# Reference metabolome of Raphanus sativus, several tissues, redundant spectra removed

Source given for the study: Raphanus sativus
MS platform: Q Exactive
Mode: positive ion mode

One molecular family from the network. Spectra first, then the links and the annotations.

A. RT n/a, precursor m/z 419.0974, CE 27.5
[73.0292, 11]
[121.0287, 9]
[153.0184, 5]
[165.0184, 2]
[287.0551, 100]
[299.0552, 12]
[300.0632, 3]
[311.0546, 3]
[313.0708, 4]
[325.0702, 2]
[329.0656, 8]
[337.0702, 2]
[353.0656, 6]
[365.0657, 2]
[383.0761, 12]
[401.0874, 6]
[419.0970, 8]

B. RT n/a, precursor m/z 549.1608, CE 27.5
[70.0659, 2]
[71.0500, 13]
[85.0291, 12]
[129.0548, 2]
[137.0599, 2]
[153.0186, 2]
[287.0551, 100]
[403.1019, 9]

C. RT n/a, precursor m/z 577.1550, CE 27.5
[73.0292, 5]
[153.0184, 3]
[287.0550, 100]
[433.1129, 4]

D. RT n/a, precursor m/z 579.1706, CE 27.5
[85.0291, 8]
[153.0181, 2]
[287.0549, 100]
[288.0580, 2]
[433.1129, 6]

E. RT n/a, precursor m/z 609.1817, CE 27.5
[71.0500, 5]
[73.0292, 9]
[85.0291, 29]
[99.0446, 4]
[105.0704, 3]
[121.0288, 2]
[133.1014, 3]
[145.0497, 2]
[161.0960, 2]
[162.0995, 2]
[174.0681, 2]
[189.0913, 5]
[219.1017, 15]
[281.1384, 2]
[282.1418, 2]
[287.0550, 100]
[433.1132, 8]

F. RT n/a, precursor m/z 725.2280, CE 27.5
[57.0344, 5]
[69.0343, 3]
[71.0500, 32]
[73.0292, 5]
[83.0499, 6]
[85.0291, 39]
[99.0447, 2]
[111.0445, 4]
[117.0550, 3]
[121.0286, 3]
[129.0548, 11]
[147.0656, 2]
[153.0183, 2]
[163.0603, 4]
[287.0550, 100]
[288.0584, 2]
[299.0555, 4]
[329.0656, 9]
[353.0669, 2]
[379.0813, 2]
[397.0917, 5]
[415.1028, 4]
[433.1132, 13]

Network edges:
D = C +H2 (2.0156)
D = B +CH2O (30.0098)
E = D +CH2O (30.0111)
F = D +C6H10O4 (146.0574)
C = A +C7H10O4 (158.0576)

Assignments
D: [M+H]+ of Kaempferitrin (C27H30O14); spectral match. CC1OC(Oc2cc(O)c3c(=O)c(OC4OC(C)C(O)C(O)C4O)c(-c4ccc(O)cc4)oc3c2)C(O)C(O)C1O Stereochemistry is not determined. Belongs to Flavonoids.
C: Ion C27H29O14+, likely [M+H]+ of C27H28O14; structure open. Class: Flavonoids.
B: Ion C26H29O13+, likely [M+H]+ of C26H28O13; structure open. Class: Flavonoids.
E: Ion C28H33O15+, likely [M+H]+ of C28H32O15; structure open. Class: Flavonoids.
F: Ion C33H41O18+, likely [M+H]+ of C33H40O18; structure open. Class: Flavonoids.
A: Formula C20H18O10, ion [M+H]+. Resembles Kaempferol-3-O-arabinoside (O=c1c(OC2OCC(O)C(O)C2O)c(-c2ccc(O)cc2)oc2cc(O)cc(O)c12) but not peak for peak; possibly an isomer. Belongs to Phenylpropanoids and polyketides / Flavonoids.
